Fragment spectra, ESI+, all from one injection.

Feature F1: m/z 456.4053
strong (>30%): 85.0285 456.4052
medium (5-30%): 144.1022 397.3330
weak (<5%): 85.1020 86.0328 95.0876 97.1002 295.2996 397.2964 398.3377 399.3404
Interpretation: acylcarnitine; CAR 20:0; C27H53NO4; [M+H]+. RT = 8.8 min.
Annotated peaks: 85.0285: C4H5O2+; 85.1020: C6H13+; 144.1022: C7H14NO2+; 295.2996: C20H39O+; 456.4052: C27H54NO4+ (precursor)

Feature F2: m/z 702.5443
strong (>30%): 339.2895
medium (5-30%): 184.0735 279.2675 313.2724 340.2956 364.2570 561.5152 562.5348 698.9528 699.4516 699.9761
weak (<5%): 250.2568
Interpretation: Ion C39H77NO7P+, likely [M+H]+ of C39H76NO7P; structure open. Class: Glycerophospholipids. RT = 10.0 min.
Annotated peaks: 184.0735: C5H15NO4P+; 279.2675: C19H35O+; 313.2724: C19H37O3+; 339.2895: C21H39O3+

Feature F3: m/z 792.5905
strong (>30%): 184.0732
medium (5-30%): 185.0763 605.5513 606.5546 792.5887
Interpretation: Level 3: PC O-38:6 | C46H82NO7P | [M+H]+. RT = 9.3 min.
Annotated peaks: 184.0732: C5H15NO4P+; 605.5513: C39H73O4+; 792.5887: C46H83NO7P+ (precursor)

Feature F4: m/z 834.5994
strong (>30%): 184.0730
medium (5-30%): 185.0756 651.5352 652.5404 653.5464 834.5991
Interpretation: [M+H]+ of PC 40:6, C48H84NO8P (rule-based lipid annotation). RT = 10.1 min.
Annotated peaks: 184.0730: C5H15NO4P+; 651.5352: C43H71O4+; 653.5464: C36H78O7P+; 834.5991: C48H85NO8P+ (precursor)

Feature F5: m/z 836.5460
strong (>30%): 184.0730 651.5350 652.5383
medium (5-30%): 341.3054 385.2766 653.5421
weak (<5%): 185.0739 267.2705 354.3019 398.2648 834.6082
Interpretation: [M+H]+ of PS 40:6, C46H78NO10P (rule-based lipid annotation). Sum composition; the individual chains are not resolved. RT = 9.0 min.
Annotated peaks: 341.3054: C21H41O3+

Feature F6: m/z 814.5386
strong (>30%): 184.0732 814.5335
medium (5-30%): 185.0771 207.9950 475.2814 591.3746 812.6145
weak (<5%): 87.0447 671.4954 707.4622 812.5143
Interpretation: Precursor ion composition C47H77NO8P+; no structure assigned. RT = 10.6 min.
Annotated peaks: 87.0447: C4H7O2+; 184.0732: C5H15NO4P+; 475.2814: C24H44O7P+; 707.4622: C40H68O8P+; 814.5335: C47H77NO8P+ (precursor)

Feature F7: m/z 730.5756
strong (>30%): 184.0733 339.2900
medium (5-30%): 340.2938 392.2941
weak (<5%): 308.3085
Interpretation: Composition C41H81NO7P+; not identified further. Class: Glycerophospholipids. RT = 8.9 min.
Annotated peaks: 184.0733: C5H15NO4P+; 339.2900: C21H39O3+

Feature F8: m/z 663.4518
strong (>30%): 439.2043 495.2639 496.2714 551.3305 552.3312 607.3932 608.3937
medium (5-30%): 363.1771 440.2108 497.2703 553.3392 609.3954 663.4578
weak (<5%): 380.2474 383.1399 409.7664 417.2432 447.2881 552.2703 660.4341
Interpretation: [M+H]+ of Tris(2,4-di-tert-butylphenyl)phosphate (C42H63O4P); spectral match. CC(C)(C)c1ccc(OP(=O)(Oc2ccc(C(C)(C)C)cc2C(C)(C)C)Oc2ccc(C(C)(C)C)cc2C(C)(C)C)c(C(C)(C)C)c1. Belongs to Organic acids and derivatives / Organic phosphoric acids and derivatives. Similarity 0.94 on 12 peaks. RT = 11.8 min.
Annotated peaks: 383.1399: C22H24O4P+; 439.2043: C26H32O4P+; 440.2108: C26H33O4P+•; 495.2639: C30H40O4P+; 496.2714: C30H41O4P+•; 551.3305: C34H48O4P+; 607.3932: C38H56O4P+; 663.4578: C42H64O4P+ (precursor)

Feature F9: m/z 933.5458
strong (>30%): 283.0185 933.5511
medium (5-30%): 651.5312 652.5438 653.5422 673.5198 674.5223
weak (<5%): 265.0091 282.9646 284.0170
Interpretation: Lipid PI 40:6 (C49H83O13P, [M+Na]+); chains and positions are not fixed. RT = 9.2 min.
Annotated peaks: 283.0185: C6H13NaO9P+; 933.5511: C49H83NaO13P+ (precursor)

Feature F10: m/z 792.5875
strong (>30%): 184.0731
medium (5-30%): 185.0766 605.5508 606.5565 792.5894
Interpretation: ether phosphatidylcholine; PC O-38:6; C46H82NO7P; [M+H]+. RT = 8.9 min.
Annotated peaks: 184.0731: C5H15NO4P+; 605.5508: C39H73O4+; 792.5894: C46H83NO7P+ (precursor)

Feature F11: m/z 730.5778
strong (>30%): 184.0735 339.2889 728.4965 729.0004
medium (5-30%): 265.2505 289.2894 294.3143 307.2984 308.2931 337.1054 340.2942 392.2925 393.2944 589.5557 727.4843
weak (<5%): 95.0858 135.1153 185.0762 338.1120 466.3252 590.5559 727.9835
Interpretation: Composition C41H81NO7P+; not identified further. Class: Glycerophospholipids. RT = 9.8 min.
Annotated peaks: 184.0735: C5H15NO4P+; 289.2894: C21H37+; 294.3143: C20H40N+; 307.2984: C21H39O+; 308.2931: C20H38NO+; 339.2889: C21H39O3+; 392.2925: C20H43NO4P+; 589.5557: C39H73O3+

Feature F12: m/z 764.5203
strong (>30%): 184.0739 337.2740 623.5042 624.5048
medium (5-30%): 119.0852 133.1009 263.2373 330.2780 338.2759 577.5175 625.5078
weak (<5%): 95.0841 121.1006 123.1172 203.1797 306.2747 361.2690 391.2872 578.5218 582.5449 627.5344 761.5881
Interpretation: Composition C43H75NO8P+; not identified further. Class: Glycerophospholipids. RT = 10.5 min.
Annotated peaks: 119.0852: C9H11+; 121.1006: C9H13+; 133.1009: C10H13+; 184.0739: C5H15NO4P+; 203.1797: C15H23+; 263.2373: C18H31O+; 330.2780: C22H36NO+; 337.2740: C21H37O3+; 577.5175: C37H69O4+; 623.5042: C41H67O4+

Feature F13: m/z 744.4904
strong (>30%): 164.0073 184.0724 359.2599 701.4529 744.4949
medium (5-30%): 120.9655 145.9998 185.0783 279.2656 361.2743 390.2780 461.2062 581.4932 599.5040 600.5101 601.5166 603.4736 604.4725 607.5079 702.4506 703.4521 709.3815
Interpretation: Composition C41H72NNaO7P+; not identified further. Class: Glycerophospholipids. RT = 13.1 min.
Annotated peaks: 145.9998: C4H5NO3P+; 164.0073: C2H8NNaO4P+; 279.2656: C17H36NaO+; 361.2743: C23H37O3+; 461.2062: C23H35NaO6P+; 581.4932: C39H65O3+; 599.5040: C39H67O4+; 603.4736: C39H64NaO3+; 701.4529: C39H67NaO7P+; 744.4949: C41H72NNaO7P+ (precursor)

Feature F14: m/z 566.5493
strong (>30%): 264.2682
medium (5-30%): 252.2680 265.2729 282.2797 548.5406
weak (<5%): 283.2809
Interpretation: Head-group and chain ions give ceramide: Cer 18:1;O2/18:0, C36H71NO3, [M+H]+. RT = 12.1 min.
Annotated peaks: 252.2680: C17H34N+; 264.2682: C18H34N+; 282.2797: C18H36NO+; 548.5406: C36H70NO2+

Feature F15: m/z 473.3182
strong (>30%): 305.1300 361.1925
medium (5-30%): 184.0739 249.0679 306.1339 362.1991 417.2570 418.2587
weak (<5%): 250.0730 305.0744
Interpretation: Ion C29H46O3P+, likely [M+H]+ of C29H45O3P; structure open. Class: Benzene and substituted derivatives. RT = 9.8 min.
Candidates for C29H45O3P [M+H]+, with the chance of each: 0.25 CC(C)(C)c1ccc(OP(C)(=O)Oc2ccc(C(C)(C)C)cc2C(C)(C)C)c(C(C)(C)C)c1; 0.14 bis(2,4-ditert-butylphenyl) methyl phosphite, COP(Oc1ccc(C(C)(C)C)cc1C(C)(C)C)Oc1ccc(C(C)(C)C)cc1C(C)(C)C; 0.11 Cc1cc(C(C)(C)C)c(OP(O)Oc2ccc(C(C)(C)C)cc2C(C)(C)C)c(C(C)(C)C)c1; 0.50 other
Annotated peaks: 249.0679: C13H14O3P+; 305.1300: C17H22O3P+; 361.1925: C21H30O3P+; 362.1991: C21H31O3P+•; 417.2570: C25H38O3P+

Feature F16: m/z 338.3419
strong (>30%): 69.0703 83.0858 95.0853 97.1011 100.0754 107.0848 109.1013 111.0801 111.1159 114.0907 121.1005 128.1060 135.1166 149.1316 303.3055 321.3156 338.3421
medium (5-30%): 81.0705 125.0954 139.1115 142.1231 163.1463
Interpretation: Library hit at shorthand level: FA 22:1 amide | C22H43NO | [M+H]+. (fatty acid amide). RT = 9.8 min.
Annotated peaks: 69.0703: C5H9+; 81.0705: C6H9+; 83.0858: C6H11+; 95.0853: C7H11+; 97.1011: C7H13+; 100.0754: C5H10NO+; 107.0848: C8H11+; 109.1013: C8H13+; 111.0801: C7H11O+; 111.1159: C8H15+; 114.0907: C6H12NO+; 121.1005: C9H13+; 125.0954: C8H13O+; 128.1060: C7H14NO+; 135.1166: C10H15+; 139.1115: C9H15O+; 142.1231: C8H16NO+; 149.1316: C11H17+; 303.3055: C22H39+; 321.3156: C22H41O+; 338.3421: C22H44NO+ (precursor)

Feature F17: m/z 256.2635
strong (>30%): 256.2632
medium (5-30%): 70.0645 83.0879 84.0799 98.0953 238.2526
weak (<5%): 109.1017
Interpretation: Ion C16H34NO+, likely [M+H]+ of C16H33NO; structure open. RT = 9.2 min.
Annotated peaks: 70.0645: C4H8N+; 84.0799: C5H10N+; 109.1017: C8H13+; 238.2526: C16H32N+; 256.2632: C16H34NO+ (precursor)

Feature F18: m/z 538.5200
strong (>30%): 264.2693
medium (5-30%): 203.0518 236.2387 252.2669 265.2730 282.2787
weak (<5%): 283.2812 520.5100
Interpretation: Head-group and chain ions give ceramide: Cer 18:1;O2/16:0, C34H67NO3, [M+H]+. RT = 11.4 min.
Annotated peaks: 264.2693: C18H34N+; 282.2787: C18H36NO+

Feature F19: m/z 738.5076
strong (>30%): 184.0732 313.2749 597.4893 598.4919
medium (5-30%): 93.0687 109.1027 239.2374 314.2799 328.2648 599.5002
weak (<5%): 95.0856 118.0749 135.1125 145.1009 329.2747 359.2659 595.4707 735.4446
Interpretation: Composition C41H73NO8P+; not identified further. Class: Glycerophospholipids. RT = 10.6 min.
Annotated peaks: 145.1009: C11H13+; 184.0732: C5H15NO4P+; 239.2374: C16H31O+; 313.2749: C19H37O3+; 328.2648: C22H34NO+; 597.4893: C39H65O4+; 599.5002: C39H67O4+

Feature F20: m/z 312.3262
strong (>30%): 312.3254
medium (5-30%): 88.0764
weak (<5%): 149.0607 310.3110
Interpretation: Composition C20H42NO+; not identified further. RT = 9.4 min.
Annotated peaks: 88.0764: C4H10NO+; 312.3254: C20H42NO+ (precursor)

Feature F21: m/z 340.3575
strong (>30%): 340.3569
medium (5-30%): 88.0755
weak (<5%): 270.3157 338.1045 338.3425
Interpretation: Ion C22H46NO+, likely [M+H]+ of C22H45NO; structure open. RT = 10.0 min.
Candidates for C22H45NO [M+H]+, with the chance of each: 0.11 N-octadecylbutanamide, CCCCCCCCCCCCCCCCCCNC(=O)CCC; 0.06 4-octadecylmorpholine, CCCCCCCCCCCCCCCCCCN1CCOCC1; 0.03 2-methyl-N-octadecylpropanamide, CCCCCCCCCCCCCCCCCCNC(=O)C(C)C; 0.80 other
Annotated peaks: 88.0755: C4H10NO+; 270.3157: C18H40N+; 340.3569: C22H46NO+ (precursor)

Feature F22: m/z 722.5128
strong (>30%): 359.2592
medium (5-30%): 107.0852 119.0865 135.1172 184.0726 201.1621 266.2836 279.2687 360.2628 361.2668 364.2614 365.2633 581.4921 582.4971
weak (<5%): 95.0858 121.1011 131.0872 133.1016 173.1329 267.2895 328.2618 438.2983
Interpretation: Composition C41H73NO7P+; not identified further. Class: Glycerophospholipids. RT = 13.1 min.
Annotated peaks: 95.0858: C7H11+; 107.0852: C8H11+; 121.1011: C9H13+; 135.1172: C10H15+; 173.1329: C13H17+; 184.0726: C5H15NO4P+; 266.2836: C18H36N+; 279.2687: C19H35O+; 328.2618: C22H34NO+; 359.2592: C23H35O3+; 364.2614: C18H39NO4P+; 581.4921: C39H65O3+

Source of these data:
Source given for the study: food metagenome
Acquired on: maXis
Preparation in this study: Standard ethanol extraction; C18 reversed-phase UHPLC; Bruker maXis Impact Q-TOF, positive polarity data-dependent MS/MS.
Method: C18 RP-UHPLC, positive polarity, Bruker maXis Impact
Treatment: raw
Extract: ethanol
Title: GFOP - Food - Plate5 meat
Keywords: Global FoodOmics, food, metabolome, meat, raw, microbiome
